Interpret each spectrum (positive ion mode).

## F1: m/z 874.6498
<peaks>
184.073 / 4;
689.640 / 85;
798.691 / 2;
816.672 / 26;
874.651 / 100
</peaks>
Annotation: Lipid: PS 42:1 (C48H92NO10P, [M+H]+). Only the total of carbons and double bonds is known. Retention 502 s.

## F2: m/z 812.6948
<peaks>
252.268 / 4;
264.268 / 14 "C18H34N+";
282.279 / 5 "C18H36NO+";
602.621 / 6 "C41H80NO+";
614.619 / 25 "C42H80NO+ (loss of C6H14O7)";
616.635 / 7 "C42H82NO+ (loss of C6H12O7)";
632.629 / 54 "C46H80+•";
650.641 / 15 "C42H84NO3+ (loss of C6H10O5)";
794.681 / 100 "C48H92NO7+ (loss of H2O)";
812.692 / 19 "C48H94NO8+ precursor"
</peaks>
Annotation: Composition C48H94NO8+; not identified further. Retention 504 s.

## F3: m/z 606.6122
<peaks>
266.284 / 20 "C18H36N+";
284.296 / 3 "C18H38NO+";
336.179 / 1;
340.357 / 6 "C22H46NO+";
550.246 / 1;
588.605 / 22 "C40H78NO+ (loss of H2O)";
606.614 / 100 "C40H80NO2+ precursor"
</peaks>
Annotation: Composition C40H80NO2+; not identified further. Class: Sphingolipids. Retention 519 s.
Structure candidates for C40H79NO2 [M+H]+, most likely first: N-[(E,2S,3R)-3-hydroxyoctadec-4-en-2-yl]docosanamide, CCCCCCCCCCCCCC=CC(O)C(C)NC(=O)CCCCCCCCCCCCCCCCCCCCC (0.43); CCCCCCCCCCCCCC=CC(O)CCNC(=O)CCCCCCCCCCCCCCCCCCCCC (in silico) (0.03); CCCCCCCCCCCCCC=CCC(CO)NC(=O)CCCCCCCCCCCCCCCCCCCCC (in silico) (0.03); other (0.51)

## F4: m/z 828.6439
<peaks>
184.073 / 3;
630.621 / 3;
648.636 / 5;
687.626 / 100 "C45H83O4+ (loss of C2H8NO4P)";
810.695 / 15;
828.651 / 87 "C47H91NO8P+ precursor"
</peaks>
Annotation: [M+H]+ of PE 42:2, C47H90NO8P (rule-based lipid annotation). Sum composition; the individual chains are not resolved. Retention 513 s.

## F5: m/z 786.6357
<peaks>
184.073 / 2;
307.300 / 2;
390.276 / 2 "C20H41NO4P+";
392.292 / 20 "C20H43NO4P+";
395.351 / 42 "C25H47O3+";
397.365 / 5;
518.358 / 3 "C27H53NO6P+";
645.614 / 16 "C43H81O3+ (loss of C2H8NO4P)";
768.630 / 2 "C45H87NO6P+ (loss of H2O)";
786.631 / 100 "C45H89NO7P+ precursor"
</peaks>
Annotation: C45H89NO7P+; most likely C45H88NO7P as [M+H]+. No structure assigned. Retention 527 s.

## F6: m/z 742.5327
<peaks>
269.223 / 3;
287.246 / 3;
341.304 / 10 "C21H41O3+";
421.264 / 5;
421.280 / 3;
601.513 / 8;
627.533 / 85;
707.524 / 4;
725.502 / 20;
742.537 / 100 "C41H77NO8P+ precursor"
</peaks>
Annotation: Composition C41H77NO8P+; not identified further. Retention 527 s.

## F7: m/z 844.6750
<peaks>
125.000 / 1 "C2H6O4P+";
184.073 / 16 "C5H15NO4P+";
184.962 / 1;
504.339 / 1;
580.430 / 1 "C30H63NO7P+";
661.610 / 1;
841.985 / 4;
844.673 / 100 "C48H95NO8P+ precursor"
</peaks>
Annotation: [M+H]+ of PC 40:1, C48H94NO8P (rule-based lipid annotation). Sum composition; the individual chains are not resolved. Retention 514 s.

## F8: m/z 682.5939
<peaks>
239.236 / 2;
265.252 / 4;
381.299 / 2;
383.316 / 69 "C23H43O4+";
409.332 / 100 "C25H45O4+";
411.347 / 7 "C25H47O4+";
549.489 / 11 "C35H65O4+ (loss of C6H15NO2)";
577.519 / 100 "C37H69O4+ (loss of C4H11NO2)";
665.572 / 3;
682.597 / 77 "C41H80NO6+ precursor"
</peaks>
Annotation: Level 3: TG 38:1 | C41H76O6 | [M+NH4]+. Retention 531 s.

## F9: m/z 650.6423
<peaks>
252.268 / 5 "C17H34N+";
264.269 / 44 "C18H34N+";
282.279 / 8 "C18H36NO+";
602.618 / 3;
614.621 / 14 "C42H80NO+ (loss of 2 H2O)";
632.631 / 100 "C42H82NO2+ (loss of H2O)";
650.641 / 28 "C42H84NO3+ precursor"
</peaks>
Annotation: [M+H]+ of Cer 18:1;O2/24:0, C42H83NO3 (rule-based lipid annotation). Retention 503 s.

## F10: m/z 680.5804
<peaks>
381.300 / 54 "C23H41O4+";
383.316 / 12 "C23H43O4+";
407.316 / 15 "C25H43O4+";
409.332 / 53 "C25H45O4+";
435.347 / 4 "C27H47O4+";
547.471 / 7 "C35H63O4+ (loss of C6H15NO2)";
575.503 / 60 "C37H67O4+ (loss of C4H11NO2)";
603.531 / 6 "C39H71O4+ (loss of C2H7NO2)";
663.451 / 8;
680.581 / 100 "C41H78NO6+ precursor"
</peaks>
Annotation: Lipid: TG 38:2 (C41H74O6, [M+NH4]+). Sum composition; the individual chains are not resolved. Retention 509 s.

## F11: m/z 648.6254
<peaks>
252.270 / 3;
264.268 / 35 "C18H34N+";
282.279 / 5 "C18H36NO+";
600.599 / 3;
612.606 / 10 "C42H78NO+ (loss of 2 H2O)";
613.551 / 3;
630.616 / 100 "C42H80NO2+ (loss of H2O)";
631.563 / 7;
648.625 / 36 "C42H82NO3+ precursor"
</peaks>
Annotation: Lipid: Cer 18:1;O2/24:1 (C42H81NO3, [M+H]+). Retention 511 s.

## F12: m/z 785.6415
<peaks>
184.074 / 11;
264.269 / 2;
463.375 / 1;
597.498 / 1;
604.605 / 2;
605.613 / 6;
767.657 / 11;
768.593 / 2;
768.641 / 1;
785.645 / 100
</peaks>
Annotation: Not annotated. Retention 537 s.

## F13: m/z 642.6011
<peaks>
341.304 / 21 "C21H41O3+";
369.338 / 3;
607.564 / 100 "C39H75O4+ (loss of H2O + NH3)";
625.584 / 2;
642.597 / 23 "C39H80NO5+ precursor"
</peaks>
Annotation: diacylglycerol; DG 18:0_18:0; C39H76O5; [M+NH4]+. The spectrum gives chain length, not branching or attachment site. Retention 534 s.

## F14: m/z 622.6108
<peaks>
252.267 / 3;
264.268 / 40 "C18H34N+";
266.291 / 2;
282.277 / 5;
339.287 / 27 "C21H39O3+";
574.591 / 3;
586.589 / 10 "C40H76NO+ (loss of 2 H2O)";
604.599 / 100 "C40H78NO2+ (loss of H2O)";
622.607 / 34 "C40H80NO3+ precursor"
</peaks>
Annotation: [M+H]+ of Cer 18:1;O2/22:0, C40H79NO3 (rule-based lipid annotation). Retention 511 s.

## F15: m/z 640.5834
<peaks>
339.290 / 60 "C21H39O3+";
341.305 / 60 "C21H41O3+";
605.549 / 100 "C39H73O4+ (loss of H2O + NH3)";
623.560 / 11 "C39H75O5+ (loss of NH3)";
640.586 / 30 "C39H78NO5+ precursor"
</peaks>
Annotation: Fragments are those of a diacylglycerol. Mass fits DG 18:0_18:1, C39H74O5, as [M+NH4]+. Retention 508 s.

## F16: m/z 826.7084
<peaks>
264.269 / 17 "C18H34N+";
628.632 / 13;
646.647 / 41 "C43H84NO2+ (loss of C6H12O6)";
664.660 / 6 "C43H86NO3+ (loss of C6H10O5)";
808.699 / 100 "C49H94NO7+ (loss of H2O)";
826.709 / 63 "C49H96NO8+ precursor"
</peaks>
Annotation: C49H96NO8+; most likely C49H95NO8 as [M+H]+. No structure assigned. Retention 519 s.

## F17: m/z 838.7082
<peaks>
264.270 / 14 "C18H34N+";
640.640 / 12 "C44H82NO+ (loss of C6H14O7)";
654.619 / 2;
655.619 / 16 "C41H83O5+ (loss of C9H13NO3)";
658.648 / 41 "C44H84NO2+ (loss of C6H12O6)";
676.663 / 6 "C44H86NO3+ (loss of C6H10O5)";
778.606 / 3;
779.609 / 37;
820.698 / 100 "C50H94NO7+ (loss of H2O)"
</peaks>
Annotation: C50H96NO8+; most likely C50H95NO8 as [M+H]+. No structure assigned. Retention 504 s.

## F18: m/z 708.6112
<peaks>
265.251 / 4 "C18H33O+";
409.329 / 100 "C25H45O4+";
411.345 / 19 "C25H47O4+";
435.344 / 26 "C27H47O4+";
437.361 / 25 "C27H49O4+";
575.500 / 51 "C37H67O4+ (loss of C6H15NO2)";
603.530 / 61 "C39H71O4+ (loss of C4H11NO2)";
691.579 / 5;
708.609 / 89 "C43H82NO6+ precursor"
</peaks>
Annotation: triacylglycerol; TG 40:2; C43H78O6; [M+NH4]+. Only the total of carbons and double bonds is known. Retention 534 s.

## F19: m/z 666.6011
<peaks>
339.290 / 12 "C21H39O3+";
341.305 / 22 "C21H41O3+";
365.304 / 21 "C23H41O3+";
367.320 / 11 "C23H43O3+";
369.342 / 3;
631.561 / 100 "C41H75O4+ (loss of H2O + NH3)";
648.640 / 8;
649.568 / 5;
666.596 / 68 "C41H80NO5+ precursor"
</peaks>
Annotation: [M+NH4]+ of DG 38:2, C41H76O5 (rule-based lipid annotation). Retention 514 s.

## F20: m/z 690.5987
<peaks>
203.177 / 2;
297.258 / 4 "C22H33+";
315.265 / 9;
341.304 / 27 "C21H41O3+";
369.336 / 3 "C23H45O3+";
389.305 / 20 "C25H41O3+";
575.499 / 8;
655.564 / 45 "C43H75O4+ (loss of H2O + NH3)";
673.576 / 53 "C43H77O5+ (loss of NH3)";
690.608 / 100 "C43H80NO5+ precursor"
</peaks>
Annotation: diacylglycerol; DG 18:0_22:4; C43H76O5; [M+NH4]+. Double-bond positions are not determined. Retention 510 s.

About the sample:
Species: Mus musculus
Material: sciatic nerve
Time: 24 weeks of age
Treatment: high-fat diet plus streptozotocin, diet reversed to control
Strain: C57BL/6
Project: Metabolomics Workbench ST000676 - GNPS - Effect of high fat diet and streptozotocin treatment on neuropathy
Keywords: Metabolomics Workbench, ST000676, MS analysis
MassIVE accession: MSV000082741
